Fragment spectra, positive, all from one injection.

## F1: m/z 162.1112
Masse 162.1123 Int. 100 "C7H16NO3+ precursor"
Masse 103.0388 Int. 54 "C4H7O3+ from *CC(O)CC(=O)O"
Masse 60.0807 Int. 34 "C3H10N+ protonated trimethylamine"
Masse 160.1332 Int. 21
Masse 85.0282 Int. 19 "C4H5O2+ acylcarnitine marker"
Masse 102.0912 Int. 15 "C5H12NO+ (loss of C2H4O2)"
Masse 101.0593 Int. 14 "C5H9O2+ (loss of C2H7NO)"
Masse 58.0650 Int. 7 "C3H8N+ dimethyliminium"
Masse 83.0488 Int. 6 "C5H7O+ (loss of C2H9NO2)"
Masse 55.0544 Int. 5 "C4H7+"
Call: [M]+ of C7H16NO3: Carnitine, C[N+](C)(C)CC(O)CC(=O)O. Confidence 0.97. Retention time: 0.6 min.
Possible structures for C7H16NO3 [M]+ (probability): 0.97 Carnitine, C[N+](C)(C)CC(O)CC(=O)O | 0.03 none of these

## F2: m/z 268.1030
Masse 136.0615 Int. 100 "C5H6N5+"
Masse 137.0457 Int. 85 "C5H5N4O+"
Masse 119.0354 Int. 19 "C5H3N4+"
Masse 110.0347 Int. 10
Masse 268.1040 Int. 8 "C10H14N5O4+ precursor"
Masse 142.0255 Int. 4
Masse 138.0484 Int. 4
Masse 94.0400 Int. 3 "C4H4N3+"
Masse 82.0395 Int. 2 "C3H4N3+"
Call: Tentative: Adenosine (C10H13N5O4, [M+H]+), Nc1ncnc2c1ncn2C1OC(CO)C(O)C1O, or a close isomer. Class: Nucleosides, nucleotides, and analogues > Purine nucleosides. Retention time: 0.9 min.

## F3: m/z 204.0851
Masse 85.0283 Int. 100 "C4H5O2+"
Masse 145.0499 Int. 17 "C6H9O4+ (loss of C2H5NO)"
Masse 60.0811 Int. 10 "C3H10N+"
Masse 57.0338 Int. 4 "C3H5O+"
Masse 86.0321 Int. 4
Masse 84.0816 Int. 4
Masse 55.9343 Int. 3
Masse 142.0312 Int. 3
Masse 144.1015 Int. 3
Masse 126.0209 Int. 3
Call: Composition C8H14NO5+; not identified further. Confidence 0.92. Retention time: 1.2 min.

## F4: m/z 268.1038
Masse 137.0457 Int. 100 "C5H5N4O+"
Masse 136.0617 Int. 67 "C5H6N5+"
Masse 119.0357 Int. 15 "C5H3N4+"
Masse 110.0343 Int. 10
Masse 94.0401 Int. 7 "C4H4N3+"
Masse 268.1035 Int. 4 "C10H14N5O4+ precursor"
Masse 138.0470 Int. 4
Call: Tentative: Adenosine (C10H13N5O4, [M+H]+), Nc1ncnc2c1ncn2C1OC(CO)C(O)C1O, or a close isomer. Compound class: Nucleosides, nucleotides, and analogues > Purine nucleosides. Retention time: 1.4 min.

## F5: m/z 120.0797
Masse 120.0810 Int. 100 "C8H10N+ precursor"
Masse 103.0542 Int. 93 "C8H7+ (loss of NH3)"
Masse 77.0387 Int. 45 "C6H5+ (loss of C2H5N)"
Masse 51.0228 Int. 25 "C4H3+ (loss of C4H7N)"
Masse 118.0869 Int. 23
Masse 58.0650 Int. 22
Masse 78.9848 Int. 20
Masse 105.0448 Int. 14
Masse 91.0536 Int. 14 "C7H7+ (loss of CH3N)"
Masse 93.0719 Int. 7
Call: Composition C8H10N+; not identified further. May be an in-source fragment. Confidence 1.00. Retention time: 1.6 min.

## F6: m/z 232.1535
Masse 85.0283 Int. 100 "C4H5O2+"
Masse 232.1537 Int. 27 "C11H22NO4+ precursor"
Masse 173.0807 Int. 16 "C8H13O4+ (loss of C3H9N)"
Masse 60.0806 Int. 6 "C3H10N+"
Masse 128.9506 Int. 5
Masse 55.9344 Int. 5
Masse 86.0321 Int. 4
Masse 58.0653 Int. 4
Masse 56.9417 Int. 4
Masse 71.0495 Int. 4 "C4H7O+"
Call: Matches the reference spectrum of CAR 4:0: C11H21NO4, ion [M+H]+. Belongs to acylcarnitine. Retention time: 2.4 min.

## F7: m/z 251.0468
Masse 147.0550 Int. 100 "C8H7N2O+"
Masse 120.0442 Int. 47 "C7H6NO+"
Masse 88.0397 Int. 43 "C3H6NO2+"
Masse 251.0479 Int. 29 "C11H11N2O3S+ precursor"
Masse 205.0419 Int. 18 "C10H9N2OS+ (loss of CH2O2)"
Masse 70.0282 Int. 11 "C3H4NO+"
Masse 164.0158 Int. 11 "C8H6NOS+ (loss of C3H5NO2)"
Masse 130.0276 Int. 8
Masse 115.9595 Int. 7
Masse 148.0583 Int. 7
Call: C11H11N2O3S+; most likely C11H10N2O3S as [M+H]+. No structure assigned. Confidence 0.96. Retention time: 3.6 min.
Possible structures for C11H10N2O3S [M+H]+ (probability): 0.26 O=C(O)C1CSC2(N1)C(=O)Nc1ccccc12 | 0.09 O=C(O)C1CSC2Nc3ccccc3C(=O)N21 (in silico) | 0.65 none of these

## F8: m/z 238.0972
Masse 125.0150 Int. 100 "C7H6Cl+ chlorobenzyl"
Masse 179.0621 Int. 47 "C11H12Cl+ (loss of C2H5NO)"
Masse 207.0570 Int. 46 "C12H12ClO+ (loss of CH5N)"
Masse 220.0889 Int. 39 "C13H15ClN+ (loss of H2O)"
Masse 238.0992 Int. 35 "C13H17ClNO+ precursor"
Masse 127.0124 Int. 26
Masse 209.0533 Int. 17
Masse 181.0595 Int. 12
Masse 222.0852 Int. 11
Masse 126.0186 Int. 9
Call: [M+H]+ of C13H16ClNO: Ketamine, CNC1(c2ccccc2Cl)CCCCC1=O. Likely class: Benzene and substituted derivatives. Confidence 0.91. Retention time: 4.2 min.
Possible structures for C13H16ClNO [M+H]+ (probability): 0.91 Ketamine, CNC1(c2ccccc2Cl)CCCCC1=O | 0.09 none of these

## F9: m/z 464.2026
Masse 308.0907 Int. 100 "C10H18N3O6S+"
Masse 139.1116 Int. 54 "C9H15O+"
Masse 179.0476 Int. 53
Masse 76.0210 Int. 27 "C2H6NS+"
Masse 162.0214 Int. 17 "C5H8NO3S+"
Masse 233.0587 Int. 15
Masse 309.0918 Int. 13
Masse 116.0168 Int. 13 "C4H6NOS+"
Masse 84.0437 Int. 11 "C4H6NO+"
Masse 130.0501 Int. 11 "C5H8NO3+"
Call: C19H33N3O8S, [M+H]+: 4-hydroxynonenal glutathione or an isomer (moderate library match). CCCCCC(O)C(CC=O)SCC(NC(=O)CCC(N)C(=O)O)C(=O)NCC(=O)O. Class: Organic acids and derivatives > Carboxylic acids and derivatives. Retention time: 4.5 min.

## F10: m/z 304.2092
Masse 304.2117 Int. 100 "C15H30NO5+ precursor"
Masse 85.0283 Int. 57 "C4H5O2+"
Masse 227.1292 Int. 13
Masse 145.0501 Int. 13 "C6H9O4+"
Masse 55.0548 Int. 8 "C4H7+"
Masse 245.1369 Int. 6 "C12H21O5+ (loss of C3H9N)"
Masse 84.0434 Int. 5 "C4H6NO+"
Masse 130.0492 Int. 5 "C5H8NO3+"
Masse 227.8816 Int. 5
Masse 143.1072 Int. 5 "C8H15O2+"
Call: Composition C15H30NO5+; not identified further. Likely class: Fatty Acyls. Confidence 1.00. Retention time: 4.5 min.

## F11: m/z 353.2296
Masse 129.0550 Int. 100 "C6H9O3+"
Masse 111.0442 Int. 94 "C6H7O2+"
Masse 101.0594 Int. 93 "C5H9O2+"
Masse 55.0541 Int. 79 "C4H7+"
Masse 317.2119 Int. 77 "C20H29O3+ (loss of 2 H2O)"
Masse 83.0489 Int. 54 "C5H7O+"
Masse 353.2324 Int. 54 "C20H33O5+ precursor"
Masse 189.1636 Int. 53 "C14H21+"
Masse 91.0543 Int. 48 "C7H7+"
Masse 184.0730 Int. 42 "C9H12O4+•"
Call: Level 4: C20H33O5+. Retention time: 5.6 min.

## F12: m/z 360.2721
Masse 360.2747 Int. 100 "C19H38NO5+ precursor"
Masse 85.0285 Int. 72 "C4H5O2+"
Masse 55.0536 Int. 8 "C4H7+"
Masse 145.0486 Int. 7 "C6H9O4+"
Masse 57.0336 Int. 5 "C3H5O+"
Masse 58.0650 Int. 5 "C3H8N+"
Masse 181.1579 Int. 5 "C12H21O+"
Masse 283.1899 Int. 5 "C16H27O4+ (loss of C3H11NO)"
Call: Composition C19H38NO5+; not identified further. Likely class: Fatty Acyls. Confidence 1.00. Retention time: 6.3 min.

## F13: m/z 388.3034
Masse 388.3047 Int. 100 "C21H42NO5+ precursor"
Masse 85.0280 Int. 48 "C4H5O2+"
Masse 60.0807 Int. 6 "C3H10N+"
Masse 107.0853 Int. 6 "C8H11+"
Masse 123.1166 Int. 6 "C9H15+"
Masse 311.2214 Int. 5 "C18H31O4+ (loss of C3H11NO)"
Masse 86.0314 Int. 5
Masse 144.1035 Int. 5
Masse 95.0872 Int. 4
Call: [M+H]+ of CAR 14:0;O, C21H41NO5 (rule-based lipid annotation). The places of the oxygens and of any double bond are not determined. Retention time: 7.1 min.

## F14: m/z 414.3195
Masse 414.3211 Int. 100 "C23H44NO5+ precursor"
Masse 85.0285 Int. 46 "C4H5O2+"
Masse 60.0807 Int. 6 "C3H10N+"
Masse 86.0310 Int. 5
Masse 145.0482 Int. 5
Masse 111.1164 Int. 4 "C8H15+"
Masse 95.0853 Int. 4 "C7H11+"
Masse 119.0862 Int. 3 "C9H11+"
Call: Lipid: CAR 16:1;O (C23H43NO5, [M+H]+). Retention time: 7.3 min.

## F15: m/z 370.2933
Masse 370.2948 Int. 100 "C21H40NO4+ precursor"
Masse 85.0280 Int. 59 "C4H5O2+"
Masse 311.2207 Int. 9 "C18H31O4+ (loss of C3H9N)"
Masse 144.1014 Int. 5 "C7H14NO2+"
Masse 57.0339 Int. 5 "C3H5O+"
Masse 60.0805 Int. 5 "C3H10N+"
Masse 86.0319 Int. 5
Masse 95.0857 Int. 4 "C7H11+"
Masse 135.1170 Int. 3 "C10H15+"
Masse 368.2812 Int. 3
Call: Fragments are those of a acylcarnitine. Mass fits CAR 14:1, C21H39NO4, as [M+H]+. Retention time: 7.4 min.

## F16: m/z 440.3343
Masse 440.3372 Int. 100 "C25H46NO5+ precursor"
Masse 85.0281 Int. 44 "C4H5O2+"
Masse 144.1027 Int. 9 "C7H14NO2+"
Masse 81.0687 Int. 8
Masse 60.0809 Int. 7 "C3H10N+"
Masse 97.1014 Int. 5 "C7H13+"
Masse 55.0542 Int. 5 "C4H7+"
Masse 79.0539 Int. 5 "C6H7+"
Masse 123.1174 Int. 4 "C9H15+"
Masse 105.0707 Int. 4 "C8H9+"
Call: acylcarnitine; CAR 18:2;O; C25H45NO5; [M+H]+. Retention time: 7.6 min.

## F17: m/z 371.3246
Masse 268.2637 Int. 100 "C17H34NO+"
Masse 269.2672 Int. 16
Masse 57.0704 Int. 9 "C4H9+"
Masse 85.0286 Int. 6
Masse 71.0848 Int. 6 "C5H11+"
Masse 149.0604 Int. 5
Masse 85.1004 Int. 4 "C6H13+"
Masse 81.0690 Int. 3 "C6H9+"
Call: Tentative: Myristamidopropyl betaine (C21H43N2O3, [M]+), CCCCCCCCCCCCCC(=O)NCCC[N+](C)(C)CC(=O)O, or a close isomer. The spectrum does not place double bonds or branches. Retention time: 7.7 min.

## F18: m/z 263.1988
Masse 91.0541 Int. 100 "C7H7+"
Masse 105.0699 Int. 65 "C8H9+"
Masse 79.0541 Int. 62 "C6H7+"
Masse 77.0383 Int. 52 "C6H5+"
Masse 119.0853 Int. 50 "C9H11+"
Masse 93.0696 Int. 50 "C7H9+"
Masse 133.1011 Int. 47 "C10H13+"
Masse 147.1172 Int. 44 "C11H15+"
Masse 81.0707 Int. 31 "C6H9+"
Masse 131.0863 Int. 27 "C10H11+"
Call: Ion C17H27O2+; neutral C17H26O2, RDBE 5; structure open. Retention time: 7.7 min.

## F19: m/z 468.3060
Masse 468.3081 Int. 100 "C22H47NO7P+ precursor"
Masse 184.0731 Int. 92 "C5H15NO4P+"
Masse 104.1066 Int. 70 "C5H14NO+"
Masse 86.0965 Int. 33 "C5H12N+"
Masse 124.9995 Int. 22 "C2H6O4P+"
Masse 60.0809 Int. 8 "C3H10N+"
Masse 166.0617 Int. 7 "C5H13NO3P+"
Masse 185.0768 Int. 5
Masse 450.3013 Int. 4
Masse 71.0731 Int. 3
Call: Level 3: LPC 14:0 | C22H46NO7P | [M+H]+. Retention time: 7.9 min.

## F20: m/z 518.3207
Masse 518.3238 Int. 100 "C26H49NO7P+ precursor"
Masse 184.0727 Int. 94 "C5H15NO4P+"
Masse 104.1067 Int. 57 "C5H14NO+"
Masse 86.0966 Int. 28 "C5H12N+"
Masse 124.9995 Int. 24 "C2H6O4P+"
Masse 185.0783 Int. 9
Masse 60.0811 Int. 9 "C3H10N+"
Call: Lipid: LPC 18:3 (C26H48NO7P, [M+H]+). Retention time: 8.0 min.

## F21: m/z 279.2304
Masse 67.0541 Int. 100 "C5H7+"
Masse 81.0696 Int. 85 "C6H9+"
Masse 95.0849 Int. 59 "C7H11+"
Masse 109.1016 Int. 29 "C8H13+"
Masse 79.0540 Int. 23 "C6H7+"
Masse 104.1071 Int. 22
Masse 123.1169 Int. 17 "C9H15+"
Masse 136.9312 Int. 17
Masse 91.0540 Int. 16 "C7H7+"
Masse 279.2332 Int. 14 "C18H31O2+ precursor"
Call: Composition C18H31O2+; not identified further. Likely class: Fatty Acyls. Confidence 1.00. Retention time: 8.3 min.

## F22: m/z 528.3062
Masse 387.2891 Int. 100 "C25H39O3+"
Masse 388.2926 Int. 29
Masse 81.0700 Int. 11 "C6H9+"
Masse 93.0691 Int. 11 "C7H9+"
Masse 385.2743 Int. 10 "C25H37O3+"
Masse 67.0540 Int. 10 "C5H7+"
Masse 91.0541 Int. 10 "C7H7+"
Masse 105.0702 Int. 9 "C8H9+"
Masse 119.0855 Int. 6 "C9H11+"
Masse 389.3014 Int. 6
Call: Level 3: LPE 22:5 | C27H46NO7P | [M+H]+. The chain is known only by its carbons and double bonds. Retention time: 8.4 min.

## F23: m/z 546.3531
Masse 184.0730 Int. 100 "C5H15NO4P+"
Masse 546.3555 Int. 66 "C28H53NO7P+ precursor"
Masse 104.1067 Int. 63 "C5H14NO+"
Masse 86.0964 Int. 27 "C5H12N+"
Masse 124.9990 Int. 18 "C2H6O4P+"
Masse 185.0767 Int. 8
Masse 361.2727 Int. 6 "C23H37O3+"
Masse 60.0803 Int. 6 "C3H10N+"
Masse 166.0626 Int. 5 "C5H13NO3P+"
Masse 71.0733 Int. 4
Call: LPC 20:3, C28H52NO7P, [M+H]+; lysophosphatidylcholine by its class-specific fragments. Retention time: 8.7 min.

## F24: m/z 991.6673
Masse 496.3394 Int. 100
Masse 991.6717 Int. 49 "C48H101N2O14P2+ precursor"
Masse 104.1069 Int. 27 "C5H14NO+"
Masse 184.0731 Int. 24 "C5H15NO4P+"
Masse 497.3428 Int. 23
Masse 478.3294 Int. 5
Call: Composition C48H101N2O14P2+; not identified further. Likely class: Glycerophospholipids. Confidence 0.98. Retention time: 8.7 min.

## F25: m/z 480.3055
Masse 104.1070 Int. 100 "C5H14NO+"
Masse 339.2899 Int. 76 "C21H39O3+"
Masse 124.9998 Int. 45 "C2H6O4P+"
Masse 86.0964 Int. 43 "C5H12N+"
Masse 480.3091 Int. 33 "C23H47NO7P+ precursor"
Masse 184.0732 Int. 33 "C5H15NO4P+"
Masse 62.0594 Int. 16 "C2H8NO+"
Masse 44.0497 Int. 15 "C2H6N+"
Masse 166.0633 Int. 14 "C5H13NO3P+"
Masse 462.2993 Int. 13 "C23H45NO6P+ (loss of H2O)"
Call: Composition C23H47NO7P+; not identified further. Likely class: Glycerophospholipids. Confidence 1.00. Retention time: 8.8 min.

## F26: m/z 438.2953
Masse 438.2980 Int. 100 "C21H45NO6P+ precursor"
Masse 266.2841 Int. 30 "C18H36N+"
Masse 44.0495 Int. 20 "C2H6N+"
Masse 284.2939 Int. 16 "C18H38NO+"
Masse 420.2850 Int. 12 "C21H43NO5P+ (loss of H2O)"
Masse 84.0804 Int. 11 "C5H10N+"
Masse 155.0106 Int. 8 "C3H8O5P+"
Masse 55.0539 Int. 7 "C4H7+"
Masse 98.9833 Int. 6 "H4O4P+"
Masse 142.0258 Int. 6 "C2H9NO4P+"
Call: Composition C21H45NO6P+; not identified further. Likely class: Glycerophospholipids. Confidence 0.99. Retention time: 8.9 min.

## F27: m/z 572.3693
Masse 184.0730 Int. 100 "C5H15NO4P+"
Masse 572.3709 Int. 74 "C30H55NO7P+ precursor"
Masse 104.1069 Int. 60 "C5H14NO+"
Masse 124.9997 Int. 23 "C2H6O4P+"
Masse 86.0964 Int. 17 "C5H12N+"
Masse 60.0807 Int. 6 "C3H10N+"
Masse 166.0627 Int. 5 "C5H13NO3P+"
Masse 185.0749 Int. 5
Masse 387.2911 Int. 5
Masse 88.0394 Int. 3
Call: Fragments are those of a lysophosphatidylcholine. Mass fits LPC 22:4, C30H54NO7P, as [M+H]+. Retention time: 8.9 min.

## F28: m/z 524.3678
Masse 184.0731 Int. 100 "C5H15NO4P+"
Masse 524.3699 Int. 19 "C26H55NO7P+ precursor"
Masse 124.9995 Int. 10 "C2H6O4P+"
Masse 86.0962 Int. 9 "C5H12N+"
Masse 185.0758 Int. 5
Call: Composition C26H55NO7P+; not identified further. Likely class: Glycerophospholipids. Confidence 1.00. Retention time: 9.3 min.

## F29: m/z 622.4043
Masse 184.0734 Int. 100 "C5H15NO4P+"
Masse 622.4084 Int. 25 "C31H61NO9P+ precursor"
Masse 125.0007 Int. 12 "C2H6O4P+"
Masse 361.2717 Int. 7
Masse 86.0962 Int. 6 "C5H12N+"
Masse 163.0769 Int. 6
Masse 155.0135 Int. 5
Masse 104.1059 Int. 5 "C5H14NO+"
Masse 91.0553 Int. 5
Masse 185.0719 Int. 5
Call: C31H61NO9P+; most likely C31H61NO9P as [M]+. No structure assigned. Likely class: Glycerophospholipids. Confidence 0.92. Retention time: 9.4 min.

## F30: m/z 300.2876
Masse 62.0601 Int. 100 "C2H8NO+"
Masse 300.2891 Int. 27 "C18H38NO2+ precursor"
Masse 283.2612 Int. 14
Masse 57.0694 Int. 14 "C4H9+"
Masse 44.0498 Int. 10 "C2H6N+"
Masse 239.2364 Int. 9 "C16H31O+ (loss of C2H7NO)"
Masse 282.2794 Int. 8 "C18H36NO+ (loss of H2O)"
Masse 71.0863 Int. 7 "C5H11+"
Masse 85.1011 Int. 7 "C6H13+"
Masse 91.0538 Int. 7 "C7H7+"
Call: Fragments are those of a N-acylethanolamine. Mass fits NAE 16:0, C18H37NO2, as [M+H]+. Retention time: 9.5 min.

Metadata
Species: Mus musculus
Instrument: impact II
This injection: method: reversed-phase C18, positive mode, Impact II QTOF; material: lung
Project: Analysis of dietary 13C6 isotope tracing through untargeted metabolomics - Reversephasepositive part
Keywords: Kidney
Repository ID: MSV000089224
